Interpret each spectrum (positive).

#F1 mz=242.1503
70.066 60 C4H8N+ loss of C7H12N2O3
72.081 48 C4H10N+ loss of C7H10N2O3
84.045 20 C4H6NO+ loss of C7H14N2O2
84.081 15 C5H10N+ loss of C6H10N2O3
86.060 14 C4H8NO+ loss of C7H12N2O2
86.097 66 C5H12N+ loss of C6H8N2O3
94.029 10 C5H4NO+ loss of C6H16N2O2
98.060 78 C5H8NO+ loss of C6H12N2O2
98.098 7
100.076 16 C5H10NO+ loss of C6H10N2O2
110.060 8 C6H8NO+ loss of C5H12N2O2
114.091 8 C6H12NO+ loss of C5H8N2O2
115.087 100 C5H11N2O+ loss of C6H9NO2
126.055 58 C6H8NO2+ loss of C5H12N2O
126.092 13 C7H12NO+ loss of C4H8N2O2
129.066 11 C5H9N2O2+ loss of C6H11NO
129.103 83 C6H13N2O+ loss of C5H7NO2
138.055 7 C7H8NO2+ loss of C4H12N2O
143.119 12 C7H15N2O+ loss of C4H5NO2
145.134 7 C7H17N2O+ loss of C4H3NO2
154.086 8 C8H12NO2+ loss of C3H8N2O
155.118 7 C8H15N2O+ loss of C3H5NO2
179.082 14 C9H11N2O2+ loss of C2H9NO
180.101 7
197.129 86 C10H17N2O2+ loss of CH3NO
197.166 9
224.139 45 C11H18N3O2+ loss of H2O
225.104 10
Which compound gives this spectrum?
Tentative composition C11H20N3O3+. Confidence 0.90. It comes off at 97 s.

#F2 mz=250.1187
70.066 20 C4H8N+ loss of C8H8N2O3
72.081 3
84.081 7 C5H10N+ loss of C7H6N2O3
109.076 6 C6H9N2+ loss of C6H7NO3
113.071 5 C5H9N2O+ loss of C7H7NO2
120.081 100 C8H10N+ loss of C4H6N2O3
121.084 4
127.087 5 C6H11N2O+ loss of C6H5NO2
135.091 3
137.072 3
139.087 4 C7H11N2O+ loss of C5H5NO2
153.066 4
153.102 3
165.102 5 C9H13N2O+ loss of C3H3NO2
177.102 4
191.120 3
204.114 4
205.098 6 C11H13N2O2+ loss of CH3NO
206.092 3
207.113 5 C11H15N2O2+ loss of HNCO
222.124 56 C11H16N3O2+ loss of CO
222.158 4
223.127 5
224.140 9
226.922 4
232.110 5
233.129 6
250.119 50 C12H16N3O3+ precursor
Annotation?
Tentative composition C12H16N3O3+. Confidence 0.80. It comes off at 98 s.

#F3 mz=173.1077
91.054 28 C7H7+ loss of C4H6N2
92.058 16
95.061 23 C5H7N2+ loss of C6H6
97.065 39
102.968 16
118.065 25 C8H8N+ loss of C3H5N
120.080 15 C8H10N+ loss of C3H3N
130.065 16 C9H8N+ loss of C2H5N
132.081 26 C9H10N+ loss of C2H3N
144.081 100 C10H10N+ loss of CH3N
147.056 23
147.092 27 C9H11N2+ loss of C2H2
152.918 18
156.102 27
158.097 51
Which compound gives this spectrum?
Composition C11H13N2+; not identified further. Confidence 0.99. It comes off at 98 s.

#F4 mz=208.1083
70.065 100 C4H8N+ loss of C6H6N2O2
83.061 5 C4H7N2+ loss of C6H7NO2
84.081 11 C5H10N+ loss of C5H4N2O2
94.029 4
109.076 16 C6H9N2+ loss of C4H5NO2
110.071 5 C5H8N3+ loss of C5H6O2
112.112 13 C7H14N+ loss of C3N2O2
115.087 6 C5H11N2O+ loss of C5H3NO
120.081 64 C8H10N+ loss of C2H4N2O2
123.092 3
132.081 3
137.107 4
141.066 5 C6H9N2O2+ loss of C4H5N
146.060 3
148.076 4 C9H10NO+ loss of CH4N2O
148.113 5
149.072 3
150.092 3
162.091 6
163.087 27 C9H11N2O+ loss of CH3NO
165.102 8 C9H13N2O+ loss of HNCO
176.119 3
181.170 13
189.102 3
190.123 21
191.082 9 C10H11N2O2+ loss of NH3
191.118 15
208.109 8 C10H14N3O2+ precursor
What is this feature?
Composition C10H14N3O2+; not identified further. Confidence 0.99. It comes off at 100 s.

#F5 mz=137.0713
67.055 2 C5H7+ loss of C2H2N2O
68.050 2 C4H6N+ loss of C3H3NO
80.049 2 C5H6N+ loss of C2H3NO
81.045 3 C4H5N2+ loss of C3H4O
81.070 3 C6H9+ loss of CN2O
91.054 6
93.057 2
94.029 6 C5H4NO+ loss of C2H5N
94.065 5 C6H8N+ loss of HNCO
95.049 2 C6H7O+ loss of CH2N2
95.061 5 C5H7N2+ loss of C2H2O
96.045 4 C5H6NO+ loss of C2H3N
96.081 7
108.081 2
109.065 4
109.077 3 C6H9N2+ loss of CO
110.060 31 C6H8NO+ loss of HCN
119.086 3
120.080 2
124.040 3
124.890 2
125.056 2
126.055 2
137.071 100 C7H9N2O+ precursor
Which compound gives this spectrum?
Composition C7H9N2O+; not identified further. Confidence 0.98. It comes off at 100 s.

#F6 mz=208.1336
70.065 100 C4H8N+ loss of C8H10O2
72.081 2
80.050 5 C5H6N+ loss of C7H12O2
82.066 3
83.061 6
84.081 15 C5H10N+ loss of C7H8O2
95.061 3
105.070 4
109.076 11
110.072 6
112.112 14 C7H14N+ loss of C5H4O2
115.087 2
120.081 39 C8H10N+ loss of C4H8O2
123.092 3
137.108 6
148.076 3
148.112 5 C10H14N+ loss of C2H4O2
149.071 3
163.087 22
163.124 4
164.107 4
165.103 5
181.170 16
189.102 3
190.122 19 C12H16NO+ loss of H2O
191.082 7
191.118 14
192.102 2
Identity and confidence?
Composition C12H18NO2+; not identified further. Confidence 0.99. It comes off at 101 s.

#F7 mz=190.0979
55.930 2
60.926 2
70.065 93 C4H8N+ loss of C6H4N2O
71.069 3
105.963 3
108.056 5 C5H6N3+ loss of C5H6O
120.081 13 C8H10N+ loss of C2H2N2O
123.092 9 C7H11N2+ loss of C3HNO
127.075 3
132.082 2
139.051 6
140.034 3
144.081 2
146.096 3
148.087 3
149.071 4 C8H9N2O+ loss of C2H3N
150.079 2
162.067 2
163.087 5 C9H11N2O+ loss of HCN
163.123 3
165.067 2
172.112 4
173.071 6 C10H9N2O+ loss of NH3
173.108 4
190.098 100 C10H12N3O+ precursor
Best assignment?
Tentative composition C10H12N3O+. Confidence 0.55. It comes off at 101 s.

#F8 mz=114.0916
55.055 3 C4H7+ loss of C2H5NO
68.050 4 C4H6N+ loss of C2H6O
69.070 26 C5H9+ loss of CH3NO
70.066 1 C4H8N+ loss of C2H4O
71.086 10 C5H11+ loss of HNCO
72.081 13 C4H10N+ loss of C2H2O
72.937 5
86.060 2 C4H8NO+ loss of C2H4
90.931 1
96.081 2 C6H10N+ loss of H2O
97.065 15 C6H9O+ loss of NH3
97.101 2
114.092 100 C6H12NO+ precursor
Identity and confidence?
Composition C6H12NO+; not identified further. Confidence 1.00. It comes off at 102 s.

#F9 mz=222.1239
70.065 4 C4H8N+ loss of C7H8N2O2
72.081 3 C4H10N+ loss of C7H6N2O2
84.081 2 C5H10N+ loss of C6H6N2O2
94.066 2 C6H8N+ loss of C5H8N2O2
98.060 4 C5H8NO+ loss of C6H8N2O
101.060 2 C5H9O2+ loss of C6H7N3
112.076 4 C6H10NO+ loss of C5H6N2O
120.081 2 C8H10N+ loss of C3H6N2O2
125.071 25 C6H9N2O+ loss of C5H7NO
137.071 2 C7H9N2O+ loss of C4H7NO
139.087 5 C7H11N2O+ loss of C4H5NO
154.097 4 C7H12N3O+ loss of C4H4O
163.087 2 C9H11N2O+ loss of C2H5NO
177.067 2 C9H9N2O2+ loss of C2H7N
177.102 3 C10H13N2O+ loss of CH3NO
194.129 2 C10H16N3O+ loss of CO
195.114 8 C10H15N2O2+ loss of HCN
205.098 4 C11H13N2O2+ loss of NH3
205.134 6
206.119 2
222.124 100 C11H16N3O2+ precursor
Identity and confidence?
Composition C11H16N3O2+; not identified further. Confidence 0.97. It comes off at 102 s.

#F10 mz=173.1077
84.081 25 C5H10N+ loss of C6H3N
86.096 8
91.054 9 C7H7+ loss of C4H6N2
94.907 5
97.065 20
105.070 100 C8H9+ loss of C3H4N2
107.061 10 C6H7N2+ loss of C5H6
109.076 16 C6H9N2+ loss of C5H4
117.070 11 C9H9+ loss of C2H4N2
121.076 9 C7H9N2+ loss of C4H4
128.107 10
132.081 11 C9H10N+ loss of C2H3N
134.097 7 C9H12N+ loss of C2HN
147.092 11 C9H11N2+ loss of C2H2
156.102 19
157.076 8 C10H9N2+ loss of CH4
158.082 7
158.096 11
159.093 7 C10H11N2+ loss of CH2
What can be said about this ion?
Tentative composition C11H13N2+. Confidence 0.80. It comes off at 104 s.

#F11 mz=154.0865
55.055 8 C4H7+ loss of C4H5NO2
58.066 8 C3H8N+ loss of C5H4O2
67.055 9 C5H7+ loss of C3H5NO2
68.050 9 C4H6N+ loss of C4H6O2
70.065 13 C4H8N+ loss of C4H4O2
72.081 9 C4H10N+ loss of C4H2O2
80.050 18 C5H6N+ loss of C3H6O2
81.070 10 C6H9+ loss of C2H3NO2
82.065 17 C5H8N+ loss of C3H4O2
84.081 27 C5H10N+ loss of C3H2O2
93.070 18 C7H9+ loss of CH3NO2
94.029 28 C5H4NO+ loss of C3H8O
94.065 18 C6H8N+ loss of C2H4O2
95.049 13 C6H7O+ loss of C2H5NO
97.065 79 C6H9O+ loss of C2H3NO
102.023 8
108.081 32 C7H10N+ loss of CH2O2
110.084 27
110.097 24 C7H12N+ loss of CO2
111.045 9 C6H7O2+ loss of C2H5N
111.081 22 C7H11O+ loss of HNCO
111.092 16
112.076 25 C6H10NO+ loss of C2H2O
123.044 12 C7H7O2+ loss of CH5N
126.092 23 C7H12NO+ loss of CO
136.076 100 C8H10NO+ loss of H2O
136.112 17
154.087 69 C8H12NO2+ precursor
Annotation?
Composition C8H12NO2+; not identified further. Confidence 1.00. It comes off at 104 s.

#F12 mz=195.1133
70.065 48 C4H8N+ loss of C6H7NO2
84.081 6 C5H10N+ loss of C5H5NO2
89.060 9
98.060 100 C5H8NO+ loss of C5H7NO
100.076 6 C5H10NO+ loss of C5H5NO
108.045 9 C6H6NO+ loss of C4H9NO
111.055 7 C5H7N2O+ loss of C5H8O
111.092 9 C6H11N2+ loss of C4H4O2
125.071 7 C6H9N2O+ loss of C4H6O
125.108 43 C7H13N2+ loss of C3H2O2
126.056 26 C6H8NO2+ loss of C4H7N
126.111 8
134.097 6 C9H12N+ loss of CH3NO2
135.045 7 C8H7O2+ loss of C2H8N2
135.092 8 C8H11N2+ loss of C2H4O2
136.076 16 C8H10NO+ loss of C2H5NO
149.071 6 C8H9N2O+ loss of C2H6O
149.108 12 C9H13N2+ loss of CH2O2
150.092 18 C9H12NO+ loss of CH3NO
151.087 8 C8H11N2O+ loss of C2H4O
153.103 10 C8H13N2O+ loss of C2H2O
167.118 27 C9H15N2O+ loss of CO
177.066 10
177.103 30 C10H13N2O+ loss of H2O
177.139 8
178.087 18 C10H12NO2+ loss of NH3
178.123 12
195.113 72 C10H15N2O2+ precursor
Best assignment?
Composition C10H15N2O2+; not identified further. Confidence 0.98. It comes off at 105 s.

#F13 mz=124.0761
68.050 6 C4H6N+ loss of C3H4O
79.055 4 C6H7+ loss of CH3NO
81.058 2
81.070 4 C6H9+ loss of HNCO
82.029 4 C4H4NO+ loss of C3H6
82.065 1
82.928 1
83.037 6
95.086 2
96.045 6 C5H6NO+ loss of C2H4
96.081 36 C6H10N+ loss of CO
124.076 100 C7H10NO+ precursor
Best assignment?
Composition C7H10NO+; not identified further. Confidence 1.00. It comes off at 106 s.

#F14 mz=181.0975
70.066 35 C4H8N+ loss of C5H5NO2
85.065 8 C5H9O+ loss of C4H4N2O
86.060 8 C4H8NO+ loss of C5H5NO
94.065 10 C6H8N+ loss of C3H5NO2
105.034 11 C7H5O+ loss of C2H8N2O
108.044 6 C6H6NO+ loss of C3H7NO
111.092 12 C6H11N2+ loss of C3H2O2
111.969 11
112.076 8 C6H10NO+ loss of C3H3NO
114.055 14 C5H8NO2+ loss of C4H5N
121.065 16 C8H9O+ loss of CH4N2O
121.101 7
122.061 33 C7H8NO+ loss of C2H5NO
123.044 13 C7H7O2+ loss of C2H6N2
123.081 18 C8H11O+ loss of CH2N2O
125.071 23 C6H9N2O+ loss of C3H4O
136.076 95 C8H10NO+ loss of CH3NO
136.112 8
138.092 7 C8H12NO+ loss of HNCO
139.087 49 C7H11N2O+ loss of C2H2O
149.072 6 C8H9N2O+ loss of CH4O
149.108 6
153.102 15 C8H13N2O+ loss of CO
163.087 23 C9H11N2O+ loss of H2O
163.123 7
164.071 85 C9H10NO2+ loss of NH3
164.107 14
181.097 100 C9H13N2O2+ precursor
What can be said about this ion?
Composition C9H13N2O2+; not identified further. Confidence 1.00. It comes off at 106 s.

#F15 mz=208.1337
70.066 100 C4H8N+ loss of C8H10O2
72.081 2
84.081 4
94.029 3
109.076 3
110.060 2
114.055 4
120.081 2
121.076 2
138.092 4
149.060 2
149.071 4
149.108 3
150.092 6 C9H12NO+ loss of C3H6O
162.092 4
163.087 10
163.123 2
164.071 3
165.103 3
166.098 2
181.170 3
189.139 2
190.086 4
190.123 16 C12H16NO+ loss of H2O
191.082 16
191.118 11
192.139 3
208.130 5
Best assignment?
Composition C12H18NO2+; not identified further. Confidence 0.99. It comes off at 106 s.

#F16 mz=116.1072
55.055 2
57.070 20 C4H9+ loss of C2H5NO
60.045 78 C2H6NO+ loss of C4H8
63.917 1
70.066 7 C4H8N+ loss of C2H6O
74.013 1
74.097 3 C4H12N+ loss of C2H2O
75.086 1
85.887 2
97.065 4
116.107 100 C6H14NO+ precursor
Identity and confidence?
Composition C6H14NO+; not identified further. Class: Carboxylic acids and derivatives. Confidence 1.00. It comes off at 107 s.

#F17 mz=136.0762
69.034 1
91.054 100 C7H7+ loss of CH3NO
92.058 2
94.065 2
108.045 1
108.081 2
110.060 2
136.076 60 C8H10NO+ precursor
Identity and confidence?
Composition C8H10NO+; not identified further. Class: Benzene and substituted derivatives. Confidence 1.00. It comes off at 107 s.

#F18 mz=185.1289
69.070 15 C5H9+ loss of C4H8N2O2
70.066 32 C4H8N+ loss of C5H9NO2
72.081 73 C4H10N+ loss of C5H7NO2
83.049 54 C5H7O+ loss of C4H10N2O
84.045 14 C4H6NO+ loss of C5H11NO
84.081 13 C5H10N+ loss of C4H7NO2
84.960 18
86.097 100 C5H12N+ loss of C4H5NO2
87.092 12 C4H11N2+ loss of C5H6O2
97.065 10 C6H9O+ loss of C3H8N2O
98.060 15 C5H8NO+ loss of C4H9NO
100.076 11 C5H10NO+ loss of C4H7NO
109.065 23 C7H9O+ loss of C2H8N2O
112.076 10 C6H10NO+ loss of C3H7NO
114.957 11
126.055 45 C6H8NO2+ loss of C3H9N
126.092 18 C7H12NO+ loss of C2H5NO
138.092 48 C8H12NO+ loss of CH5NO
139.095 11
140.071 16 C7H10NO2+ loss of C2H7N
140.108 25 C8H14NO+ loss of CH3NO
143.118 32 C7H15N2O+ loss of C2H2O
154.087 10 C8H12NO2+ loss of CH5N
166.087 66
166.134 16
168.102 29 C9H14NO2+ loss of NH3
168.139 12
185.129 28 C9H17N2O2+ precursor
Annotation?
Composition C9H17N2O2+; not identified further. Confidence 0.98. It comes off at 107 s.

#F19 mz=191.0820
50.080 1
60.055 1
70.066 49 C4H8N+ loss of C6H3NO2
71.069 3
80.050 2 C5H6N+ loss of C5H5NO2
82.065 2
88.047 1
94.029 3 C5H4NO+ loss of C5H7NO
98.118 1
109.076 3 C6H9N2+ loss of C4H2O2
120.081 6 C8H10N+ loss of C2HNO2
123.092 5
137.061 2
145.077 2 C9H9N2+ loss of CH2O2
146.061 2
146.097 2
147.055 3 C8H7N2O+ loss of C2H4O
147.093 4 C9H11N2+ loss of CO2
149.071 3 C8H9N2O+ loss of C2H2O
163.087 6 C9H11N2O+ loss of CO
163.123 3
164.106 2
172.077 2
172.113 2
173.072 10 C10H9N2O+ loss of H2O
173.108 4
174.091 2
191.082 100 C10H11N2O2+ precursor
What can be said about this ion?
Composition C10H11N2O2+; not identified further. Confidence 0.96. It comes off at 109 s.

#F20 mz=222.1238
69.034 13 C4H5O+ loss of C7H11N3O
70.066 28 C4H8N+ loss of C7H8N2O2
72.081 9 C4H10N+ loss of C7H6N2O2
84.081 21 C5H10N+ loss of C6H6N2O2
96.044 10 C5H6NO+ loss of C6H10N2O
98.060 17 C5H8NO+ loss of C6H8N2O
120.081 10 C8H10N+ loss of C3H6N2O2
126.055 18 C6H8NO2+ loss of C5H8N2
137.071 10 C7H9N2O+ loss of C4H7NO
148.076 16 C9H10NO+ loss of C2H6N2O
149.071 15 C8H9N2O+ loss of C3H7NO
155.081 12 C7H11N2O2+ loss of C4H5N
163.087 17 C9H11N2O+ loss of C2H5NO
163.123 12 C10H15N2+ loss of CHNO2
166.086 15 C9H12NO2+ loss of C2H4N2
177.067 15 C9H9N2O2+ loss of C2H7N
177.103 52 C10H13N2O+ loss of CH3NO
177.139 12
191.118 10
195.077 17
195.114 100 C10H15N2O2+ loss of HCN
204.101 13
204.117 9
204.139 14
205.061 12
205.097 49 C11H13N2O2+ loss of NH3
205.134 30
222.127 68
Which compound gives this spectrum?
Composition C11H16N3O2+; not identified further. Confidence 0.93. It comes off at 110 s.

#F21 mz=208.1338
70.066 100 C4H8N+ loss of C8H10O2
71.069 10
72.081 5 C4H10N+ loss of C8H8O2
84.081 7 C5H10N+ loss of C7H8O2
94.029 8 C5H4NO+ loss of C7H14O
94.066 8 C6H8N+ loss of C6H10O2
98.061 5 C5H8NO+ loss of C7H10O
110.060 7 C6H8NO+ loss of C6H10O
112.076 8 C6H10NO+ loss of C6H8O
124.076 5 C7H10NO+ loss of C5H8O
125.072 4
136.076 5 C8H10NO+ loss of C4H8O
139.087 6
149.108 8
150.092 40 C9H12NO+ loss of C3H6O
151.087 6
163.087 7
163.123 11
164.108 5 C10H14NO+ loss of C2H4O
165.103 10
167.118 7
190.124 10 C12H16NO+ loss of H2O
191.082 33
191.118 22
192.101 5
192.139 12
193.098 8
193.134 8
Which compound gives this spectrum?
Composition C12H18NO2+; not identified further. Confidence 0.99. It comes off at 110 s.

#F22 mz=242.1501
69.070 5 C5H9+ loss of C6H11N3O3
70.066 16 C4H8N+ loss of C7H12N2O3
72.081 12 C4H10N+ loss of C7H10N2O3
84.045 13 C4H6NO+ loss of C7H14N2O2
84.081 25 C5H10N+ loss of C6H10N2O3
86.060 8 C4H8NO+ loss of C7H12N2O2
86.097 100 C5H12N+ loss of C6H8N2O3
100.076 4 C5H10NO+ loss of C6H10N2O2
102.091 6 C5H12NO+ loss of C6H8N2O2
112.040 4 C5H6NO2+ loss of C6H14N2O
113.071 10 C5H9N2O+ loss of C6H11NO2
114.091 4
128.082 6 C5H10N3O+ loss of C6H10O2
129.066 18 C5H9N2O2+ loss of C6H11NO
129.103 13 C6H13N2O+ loss of C5H7NO2
131.117 4
139.087 4
141.066 4 C6H9N2O2+ loss of C5H11NO
141.103 8 C7H13N2O+ loss of C4H7NO2
143.118 5 C7H15N2O+ loss of C4H5NO2
165.103 4 C9H13N2O+ loss of C2H7NO2
169.133 4
193.098 27 C10H13N2O2+ loss of CH7NO
197.093 4
197.129 56 C10H17N2O2+ loss of CH3NO
210.124 43 C10H16N3O2+ loss of CH4O
225.123 5 C11H17N2O3+ loss of NH3
242.148 4 C11H20N3O3+ precursor
Identity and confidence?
Tentative composition C11H20N3O3+. Class: Carboxylic acids and derivatives. Confidence 0.80. It comes off at 110 s.

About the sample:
Organism or sample type: Homo sapiens
MS platform: Q Exactive
Run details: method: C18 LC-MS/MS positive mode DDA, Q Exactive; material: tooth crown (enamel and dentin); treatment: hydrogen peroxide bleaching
Study: phase 3 300 human teeth samples
